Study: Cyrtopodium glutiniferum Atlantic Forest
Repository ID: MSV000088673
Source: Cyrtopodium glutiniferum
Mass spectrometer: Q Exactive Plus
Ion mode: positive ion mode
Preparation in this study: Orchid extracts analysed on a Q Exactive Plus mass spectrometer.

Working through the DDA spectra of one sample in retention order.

MsmsSpectrum(spectrum_id=1, parent_mz=429.1318, z="1+", rt_seconds=667, mz=[74.061, 81.070, 86.097, 102.056, 107.050, 120.066, 123.044, 147.044, 217.047, 232.071, 233.075, 251.082, 261.103, 307.109, 308.111, 394.260, 412.269], y=[91, 30, 80, 59, 158, 117, 62, 21, 88, 1000, 115, 91, 136, 166, 76, 86, 103], assignment=["", "", "", "", "C7H7O+", "", "C7H7O2+", "", "", "", "", "", "", "", "", "", ""])
C21H26KO7+; most likely C21H26O7 as [M+K]+. No structure assigned. This ion alone may not settle the call.

MsmsSpectrum(spectrum_id=2, parent_mz=223.0604, z="1+", rt_seconds=667, mz=[58.066, 60.082, 68.998, 79.055, 81.034, 91.055, 93.071, 95.050, 98.985, 107.050, 119.050, 121.065, 127.016, 135.045, 139.076, 149.024, 155.047, 163.039, 164.071, 165.055, 178.087, 180.042, 183.079, 195.065, 205.098, 206.081, 208.037, 223.060], y=[248, 109, 128, 396, 216, 450, 1000, 162, 470, 115, 226, 532, 222, 198, 113, 96, 119, 298, 116, 809, 116, 130, 111, 174, 175, 172, 133, 408], assignment=["", "", "C3HO2+", "C6H7+", "C5H5O+", "C7H7+", "C7H9+", "C6H7O+", "", "C7H7O+", "C8H7O+", "C8H9O+", "", "C8H7O2+ loss of C3H4O3", "C8H11O2+ loss of C3O3", "C8H5O3+ loss of C3H6O2", "", "C9H7O3+ loss of C2H4O2", "", "C9H9O3+ loss of C2H2O2", "", "", "", "C10H11O4+ loss of CO", "", "", "C10H8O5+•", "C11H11O5+ precursor"])
Ion formula C11H11O5+; adduct and structure open.

MsmsSpectrum(spectrum_id=3, parent_mz=287.0918, z="1+", rt_seconds=670, mz=[70.066, 112.076, 181.065, 182.069, 184.052, 185.060, 197.060, 198.068, 199.076, 209.060, 210.066, 212.047, 213.055, 225.055, 226.063, 227.071, 228.075, 230.058, 237.055, 238.063, 241.050, 241.086, 244.074, 254.057, 255.066, 272.068, 273.076, 287.092], y=[91, 101, 431, 101, 155, 197, 170, 115, 256, 489, 203, 143, 625, 74, 262, 602, 96, 75, 117, 166, 295, 195, 79, 79, 149, 113, 109, 1000], assignment=["", "", "C13H9O+", "", "C12H8O2+•", "C12H9O2+", "C13H9O2+ loss of C3H6O3", "C13H10O2+•", "C13H11O2+ loss of C3H4O3", "C14H9O2+ loss of C2H6O3", "", "C13H8O3+•", "C13H9O3+ loss of C3H6O2", "", "C14H10O3+•", "C14H11O3+ loss of C2H4O2", "", "C13H10O4+•", "", "C15H10O3+•", "C14H9O4+ loss of C2H6O", "", "C14H12O4+•", "", "C15H11O4+ loss of CH4O", "C15H12O5+•", "", "C16H15O5+ precursor"])
Formula only (level 4): C16H14O5, [M+H]+.

MsmsSpectrum(spectrum_id=4, parent_mz=455.1894, z="1+", rt_seconds=672, mz=[143.032, 203.053, 204.057, 231.136, 275.126, 293.137, 294.140, 303.069, 455.189], y=[12, 87, 6, 27, 17, 164, 29, 22, 1000], assignment=["C4H8NaO4+", "C6H12NaO6+", "", "C13H20NaO2+", "C14H20NaO4+", "C14H22NaO5+", "", "C10H16NaO9+", "C20H32NaO10+ precursor"])
C20H32NaO10+; most likely C20H32O10 as [M+Na]+. No structure assigned.

MsmsSpectrum(spectrum_id=5, parent_mz=450.2340, z="1+", rt_seconds=672, mz=[81.071, 85.029, 93.071, 95.086, 105.071, 107.086, 109.065, 121.065, 121.102, 123.117, 135.117, 139.075, 147.117, 148.121, 164.071, 165.128, 166.131, 175.112, 183.139, 189.128, 193.123, 209.154, 217.123, 229.144, 235.133, 253.144, 254.148, 271.155], y=[89, 83, 93, 87, 112, 147, 56, 76, 74, 122, 56, 60, 451, 65, 47, 584, 77, 52, 114, 67, 127, 81, 69, 244, 131, 1000, 187, 214], assignment=["C6H9+", "C4H5O2+", "C7H9+", "C7H11+", "C8H9+", "C8H11+", "C7H9O+", "C8H9O+", "C9H13+", "C9H15+", "C10H15+", "C8H11O2+", "C11H15+", "", "C9H10NO2+", "C11H17O+", "", "C12H15O+", "C11H19O2+", "C13H17O+", "C12H17O2+", "C13H21O2+", "C14H17O2+", "C12H21O4+", "C14H19O3+", "C14H21O4+", "", "C14H23O5+"])
C20H36NO10+; most likely C20H32O10 as [M+NH4]+. No structure assigned.

MsmsSpectrum(spectrum_id=6, parent_mz=527.2108, z="1+", rt_seconds=672, mz=[70.066, 107.050, 137.060, 151.038, 195.066, 245.064, 261.146, 262.150, 279.158, 280.161, 301.106, 321.168, 423.200, 441.210, 442.215, 483.221, 484.226, 527.210], y=[8, 36, 21, 7, 6, 17, 51, 6, 202, 37, 7, 17, 8, 166, 55, 286, 78, 1000], assignment=["", "C7H7O+", "C8H9O2+", "", "", "C8H14NaO7+", "", "", "C14H24NaO4+", "", "", "", "", "", "", "C22H36NaO10+ loss of CO2", "", "C23H36NaO12+ precursor"])
C23H36NaO12+; most likely C23H36O12 as [M+Na]+. No structure assigned.

MsmsSpectrum(spectrum_id=7, parent_mz=639.2057, z="1+", rt_seconds=673, mz=[137.060, 205.048, 206.051, 218.055, 229.048, 232.072, 415.137, 429.153, 639.206], y=[21, 975, 110, 32, 37, 30, 36, 34, 1000], assignment=["", "C9H10NaO4+", "", "", "", "", "", "", "C31H36NaO13+ precursor"])
C31H36NaO13+; most likely C31H36O13 as [M+Na]+. No structure assigned.

MsmsSpectrum(spectrum_id=8, parent_mz=447.1920, z="1+", rt_seconds=673, mz=[107.050, 120.066, 122.037, 130.066, 131.070, 137.060, 138.064, 144.081, 146.060, 188.071, 189.074, 205.098, 206.100, 234.092, 294.113, 295.117, 311.140, 312.142, 341.150], y=[190, 25, 35, 338, 35, 1000, 78, 26, 81, 381, 42, 163, 29, 59, 191, 38, 356, 93, 60], assignment=["C7H7O+", "", "", "C9H8N+", "", "C8H9O2+", "", "", "C9H8NO+", "C11H10NO2+", "", "C11H13N2O2+", "", "C16H12NO+", "C18H16NO3+", "", "C18H19N2O3+", "", ""])
C26H27N2O5+; most likely C26H26N2O5 as [M+H]+. No structure assigned.

MsmsSpectrum(spectrum_id=9, parent_mz=179.1433, z="1+", rt_seconds=673, mz=[67.055, 79.055, 81.071, 85.029, 91.055, 93.071, 95.086, 97.065, 105.070, 107.086, 119.050, 119.086, 121.102, 133.102, 134.061, 135.117, 137.060, 137.097, 147.045, 151.076, 152.070, 161.060, 161.133, 162.055, 162.076, 162.092, 162.136, 179.143], y=[193, 154, 399, 209, 394, 304, 462, 115, 308, 186, 311, 439, 188, 315, 128, 306, 204, 106, 411, 233, 119, 119, 688, 108, 184, 148, 157, 1000], assignment=["C5H7+", "C6H7+", "C6H9+ loss of C6H10O", "", "C7H7+ loss of C5H12O", "C7H9+ loss of C5H10O", "C7H11+ loss of C5H8O", "C6H9O+ loss of C6H10", "C8H9+ loss of C4H10O", "C8H11+ loss of C4H8O", "", "C9H11+ loss of C3H8O", "C9H13+ loss of C3H6O", "C10H13+ loss of C2H6O", "", "C10H15+ loss of C2H4O", "", "C9H13O+ loss of C3H6", "", "", "", "", "C12H17+ loss of H2O", "", "", "", "", "C12H19O+ precursor"])
Ion formula C12H19O+; adduct and structure open.

MsmsSpectrum(spectrum_id=10, parent_mz=408.2962, z="1+", rt_seconds=674, mz=[57.034, 67.055, 69.071, 71.050, 81.070, 95.050, 95.086, 99.081, 107.050, 109.066, 109.102, 121.065, 121.102, 123.081, 125.097, 127.076, 131.086, 219.139, 237.149, 273.184, 291.196, 292.200, 309.206, 323.140, 327.218, 345.229, 346.228, 363.239], y=[49, 49, 88, 44, 142, 179, 122, 116, 168, 242, 47, 47, 110, 187, 45, 119, 94, 45, 141, 103, 1000, 246, 240, 367, 465, 178, 52, 536], assignment=["C3H5O+", "C5H7+", "C5H9+", "C4H7O+", "C6H9+", "C6H7O+", "C7H11+", "C6H11O+", "C7H7O+", "C7H9O+", "C8H13+", "C8H9O+", "C9H13+", "C8H11O+", "C8H13O+", "C7H11O2+", "C10H11+", "C14H19O2+", "", "", "C18H27O3+", "", "", "", "C18H31O5+ loss of C2H11NO2", "C18H33O6+ loss of C2H9NO", "", "C18H35O7+ loss of C2H7N"])
C20H42NO7+; most likely C20H38O7 as [M+NH4]+. No structure assigned.

MsmsSpectrum(spectrum_id=11, parent_mz=316.1547, z="1+", rt_seconds=675, mz=[93.071, 121.065, 122.069, 137.060, 138.063, 138.092, 139.095, 316.155], y=[44, 1000, 87, 517, 46, 321, 22, 298], assignment=["C7H9+", "C8H9O+", "", "C8H9O2+", "", "C8H12NO+", "", "C18H22NO4+ precursor"])
Ion formula C18H22NO4+; adduct and structure open. Class: Phenols.

MsmsSpectrum(spectrum_id=12, parent_mz=257.0811, z="1+", rt_seconds=675, mz=[67.055, 81.071, 93.070, 95.086, 105.070, 121.102, 141.070, 155.050, 165.070, 169.065, 171.044, 183.045, 183.081, 196.052, 197.060, 198.064, 199.133, 207.045, 208.048, 211.076, 221.154, 225.055, 226.058, 229.087, 230.090, 239.071, 239.162, 257.081], y=[30, 36, 35, 65, 42, 40, 69, 80, 38, 143, 26, 33, 113, 29, 272, 59, 32, 232, 42, 163, 36, 346, 68, 158, 31, 70, 47, 1000], assignment=["C5H7+", "", "C7H9+", "", "C8H9+", "", "C11H9+", "C11H7O+", "C13H9+ loss of C2H4O4", "C12H9O+ loss of C3H4O3", "C11H7O2+ loss of C4H6O2", "C12H7O2+ loss of C3H6O2", "C13H11O+ loss of C2H2O3", "", "C13H9O2+ loss of C2H4O2", "", "", "", "", "C14H11O2+ loss of CH2O2", "", "C14H9O3+ loss of CH4O", "", "C14H13O3+ loss of CO", "", "C15H11O3+ loss of H2O", "", "C15H13O4+ precursor"])
Ion formula C15H13O4+; adduct and structure open.

MsmsSpectrum(spectrum_id=13, parent_mz=245.1387, z="1+", rt_seconds=675, mz=[67.055, 69.071, 79.055, 80.050, 81.071, 91.055, 93.071, 95.086, 107.050, 107.086, 108.045, 111.118, 119.086, 121.065, 121.102, 133.065, 135.117, 139.112, 145.102, 163.112, 181.123, 185.118, 188.107, 200.107, 218.118, 227.128, 228.103, 245.139], y=[66, 49, 91, 76, 94, 63, 192, 58, 118, 45, 47, 44, 43, 1000, 297, 66, 90, 125, 86, 132, 54, 56, 65, 315, 45, 110, 653, 405], assignment=["C5H7+", "C5H9+", "C6H7+", "", "C6H9+", "C7H7+", "C7H9+", "C7H11+", "C7H7O+", "C8H11+", "", "C8H15+", "C9H11+", "C8H9O+", "C9H13+", "C9H9O+", "C10H15+", "C9H15O+", "C11H13+", "C11H15O+ loss of CH6O4", "C11H17O2+ loss of CH2O2 + H2O", "C10H17O3+ loss of C2H4O2", "", "", "", "", "", "C12H21O5+ precursor"])
Ion formula C12H21O5+; adduct and structure open.

MsmsSpectrum(spectrum_id=14, parent_mz=480.1871, z="1+", rt_seconds=676, mz=[69.034, 70.066, 81.070, 85.029, 93.071, 95.086, 97.029, 107.050, 107.086, 109.102, 121.065, 135.117, 137.060, 172.134, 173.118, 181.065, 209.060, 210.066, 219.175, 221.191, 226.063, 237.185, 241.086, 255.196, 269.082, 270.085, 301.108, 302.112], y=[44, 75, 47, 127, 81, 52, 44, 49, 69, 91, 48, 83, 73, 78, 90, 251, 296, 87, 93, 25, 223, 70, 105, 85, 802, 140, 1000, 190], assignment=["C4H5O+", "", "C6H9+", "C4H5O2+", "C7H9+", "C7H11+", "C5H5O2+", "C7H7O+", "C8H11+", "C8H13+", "C8H9O+", "C10H15+", "C8H9O2+", "C9H18NO2+", "C9H17O3+", "C13H9O+", "C14H9O2+", "", "C15H23O+", "", "C14H10O3+•", "", "", "", "C16H13O4+", "", "C17H17O5+", ""])
C23H30NO10+; most likely C23H26O10 as [M+NH4]+. No structure assigned.

MsmsSpectrum(spectrum_id=15, parent_mz=274.1189, z="1+", rt_seconds=676, mz=[67.055, 69.034, 79.055, 81.071, 85.029, 91.055, 93.071, 95.086, 105.071, 107.050, 107.086, 119.086, 121.102, 124.053, 131.086, 133.065, 133.102, 145.102, 147.117, 161.072, 206.093, 215.107, 229.098, 230.102, 257.092, 257.118, 257.192, 274.119], y=[56, 115, 52, 89, 50, 193, 76, 66, 229, 37, 59, 84, 50, 81, 73, 59, 122, 61, 132, 43, 52, 130, 421, 78, 171, 90, 45, 1000], assignment=["C5H7+", "C4H5O+", "C6H7+", "C6H9+", "C4H5O2+", "C7H7+", "C7H9+", "C7H11+", "C8H9+", "C7H7O+", "C8H11+", "C9H11+", "C9H13+", "C7H8O2+•", "C10H11+", "C9H9O+", "C10H13+", "C11H13+", "C11H15+", "C9H9N2O+", "C10H12N3O2+ loss of C4H4O", "C12H13N3O+•", "C13H13N2O2+ loss of CH3NO", "", "", "C14H15N3O2+•", "", "C14H16N3O3+ precursor"])
Level 4: C14H16N3O3+.

MsmsSpectrum(spectrum_id=16, parent_mz=165.0913, z="1+", rt_seconds=677, mz=[79.055, 81.034, 81.071, 91.055, 103.055, 105.070, 106.074, 107.050, 109.029, 109.065, 120.081, 121.102, 124.052, 125.056, 133.065, 134.069, 137.060, 138.064, 147.117, 148.076, 165.091], y=[81, 26, 31, 37, 43, 665, 94, 22, 151, 47, 43, 31, 1000, 120, 357, 57, 613, 78, 32, 62, 143], assignment=["C6H7+ loss of C4H6O2", "", "", "", "C8H7+ loss of C2H6O2", "C8H9+ loss of C2H4O2", "", "", "C6H5O2+ loss of C4H8", "C7H9O+ loss of C3H4O", "", "", "C7H8O2+•", "", "C9H9O+ loss of CH4O", "", "C8H9O2+ loss of C2H4", "", "", "", "C10H13O2+ precursor"])
C10H13O2+; most likely C10H12O2 as [M+H]+. No structure assigned.

MsmsSpectrum(spectrum_id=17, parent_mz=274.1652, z="1+", rt_seconds=681, mz=[55.055, 67.055, 69.071, 79.055, 81.071, 83.050, 90.056, 91.059, 93.071, 95.086, 97.066, 97.102, 105.070, 107.086, 111.117, 119.086, 121.102, 139.112, 140.115, 147.117, 203.128, 210.149, 211.152, 228.160, 229.163, 256.155, 257.159, 274.165], y=[55, 82, 299, 105, 219, 59, 1000, 47, 218, 164, 106, 172, 47, 49, 55, 47, 357, 296, 55, 28, 251, 378, 64, 944, 190, 681, 226, 62], assignment=["C4H7+", "C5H7+", "C5H9+", "C6H7+", "C6H9+", "C5H7O+", "C3H8NO2+", "", "C7H9+", "C7H11+", "C6H9O+", "C7H13+", "C8H9+", "C8H11+", "C8H15+", "C9H11+", "C9H13+", "C9H15O+", "", "", "C10H19O4+ loss of C3H5NO", "C12H20NO2+ loss of CH2O2 + H2O", "", "C12H22NO3+ loss of CH2O2", "", "C13H22NO4+ loss of H2O", "", "C13H24NO5+ precursor"])
C13H24NO5+; most likely C13H23NO5 as [M+H]+. No structure assigned.
Possible structures for C13H23NO5 [M+H]+ (probability): 10-(1-carboxyethylamino)-10-oxodecanoic acid, CC(NC(=O)CCCCCCCCC(=O)O)C(=O)O (in silico), p=0.21; other, p=0.79

MsmsSpectrum(spectrum_id=18, parent_mz=405.1546, z="1+", rt_seconds=681, mz=[105.071, 107.050, 133.065, 137.060, 151.039, 155.049, 161.060, 163.076, 167.071, 168.074, 181.050, 183.045, 187.076, 193.087, 200.047, 207.066, 215.071, 216.074, 233.082, 305.082, 319.098, 337.106, 351.123, 352.128, 369.134, 370.139, 387.142, 405.152], y=[105, 85, 118, 223, 74, 89, 133, 80, 1000, 130, 229, 94, 83, 311, 89, 300, 367, 68, 113, 93, 94, 114, 368, 115, 541, 156, 80, 91], assignment=["C8H9+", "C7H7O+", "C9H9O+", "C8H9O2+", "C8H7O3+", "C11H7O+", "C10H9O2+", "C10H11O2+", "C9H11O3+", "", "C9H9O4+", "C12H7O2+", "C12H11O2+", "C11H13O3+", "", "C11H11O4+", "C13H11O3+", "", "C13H13O4+", "C19H13O4+", "C20H15O4+ loss of CH10O4", "", "", "", "C21H21O6+ loss of 2 H2O", "", "", "C21H25O8+ precursor"])
C21H25O8+; most likely C21H24O8 as [M+H]+. No structure assigned.

MsmsSpectrum(spectrum_id=19, parent_mz=179.1069, z="1+", rt_seconds=682, mz=[85.029, 91.055, 93.071, 105.070, 107.050, 117.070, 119.050, 119.086, 121.065, 124.053, 132.058, 136.052, 138.068, 139.076, 147.045, 147.081, 148.089, 149.060, 151.076, 152.080, 162.076, 162.092, 164.084, 165.087, 179.107], y=[22, 132, 28, 31, 30, 29, 34, 35, 77, 23, 32, 154, 164, 42, 34, 105, 85, 40, 1000, 138, 25, 22, 215, 29, 633], assignment=["", "C7H7+ loss of C4H8O2", "", "", "", "", "", "", "C8H9O+ loss of C3H6O", "", "", "C8H8O2+•", "C8H10O2+•", "C8H11O2+ loss of C3H4", "", "C10H11O+ loss of CH4O", "", "C9H9O2+ loss of C2H6", "C9H11O2+ loss of C2H4", "", "", "", "C10H12O2+•", "", "C11H15O2+ precursor"])
C11H15O2+; most likely C11H14O2 as [M+H]+. No structure assigned. Class: Benzene and substituted derivatives.
Possible structures for C11H14O2 [M+H]+ (probability): Methyl isoeugenol, CC=Cc1ccc(OC)c(OC)c1, p=0.38; other, p=0.62

MsmsSpectrum(spectrum_id=20, parent_mz=369.1336, z="1+", rt_seconds=682, mz=[155.050, 167.071, 168.074, 181.050, 183.045, 187.076, 193.087, 200.047, 215.071, 216.074, 231.081, 234.068, 259.076, 262.063, 276.079, 277.086, 287.071, 290.058, 290.094, 291.101, 305.082, 319.097, 336.100, 337.108, 338.111, 351.124, 352.127, 369.134], y=[85, 1000, 88, 335, 106, 114, 149, 150, 526, 81, 130, 80, 144, 96, 112, 157, 113, 202, 95, 132, 234, 224, 101, 412, 101, 921, 271, 809], assignment=["C11H7O+", "C9H11O3+", "", "C9H9O4+", "C12H7O2+", "C12H11O2+", "C11H13O3+", "C12H8O3+•", "C13H11O3+", "", "C17H11O+", "", "C18H11O2+", "", "C18H12O3+•", "", "", "", "", "", "C19H13O4+ loss of C2H8O2", "", "C20H16O5+•", "", "", "C21H19O5+ loss of H2O", "", "C21H21O6+ precursor"])
Ion formula C21H21O6+; adduct and structure open.

MsmsSpectrum(spectrum_id=21, parent_mz=375.1443, z="1+", rt_seconds=682, mz=[81.034, 91.055, 105.034, 107.050, 109.065, 119.050, 120.053, 123.081, 124.053, 133.065, 135.044, 137.060, 147.044, 151.039, 151.076, 152.043, 153.055, 161.060, 165.055, 175.076, 178.063, 179.071, 180.076, 187.076, 195.066, 196.073, 205.086, 357.134], y=[73, 524, 210, 91, 137, 1000, 89, 72, 90, 67, 63, 289, 243, 970, 583, 87, 111, 96, 74, 80, 264, 588, 92, 105, 143, 149, 102, 91], assignment=["C5H5O+", "C7H7+", "C7H5O+", "C7H7O+", "C7H9O+", "C8H7O+", "", "C8H11O+", "", "C9H9O+", "C8H7O2+", "C8H9O2+", "C9H7O2+", "C8H7O3+", "C9H11O2+", "", "C8H9O3+", "C10H9O2+", "C9H9O3+", "C11H11O2+", "C10H10O3+•", "C10H11O3+", "", "C12H11O2+", "C10H11O4+", "C10H12O4+•", "C12H13O3+", ""])
C20H23O7+; most likely C20H22O7 as [M+H]+. No structure assigned.

MsmsSpectrum(spectrum_id=22, parent_mz=363.1440, z="1+", rt_seconds=682, mz=[60.045, 79.055, 81.071, 91.055, 103.055, 105.071, 107.050, 109.065, 121.065, 123.044, 131.050, 133.066, 137.060, 151.076, 161.060, 163.076, 164.079, 165.055, 166.058, 167.071, 168.074, 177.091, 181.086, 189.091, 191.071, 193.087, 194.090, 345.134], y=[39, 46, 52, 46, 66, 75, 123, 69, 34, 70, 84, 71, 317, 47, 77, 385, 49, 747, 64, 1000, 82, 72, 36, 112, 107, 468, 59, 71], assignment=["", "C6H7+", "C6H9+", "C7H7+", "C8H7+", "C8H9+", "C7H7O+", "C7H9O+", "", "C7H7O2+", "C9H7O+", "C9H9O+", "C8H9O2+", "C9H11O2+", "C10H9O2+", "C10H11O2+", "", "C9H9O3+", "", "C9H11O3+", "", "C11H13O2+", "", "C12H13O2+", "C11H11O3+", "C11H13O3+", "", ""])
Ion formula C19H23O7+; adduct and structure open.
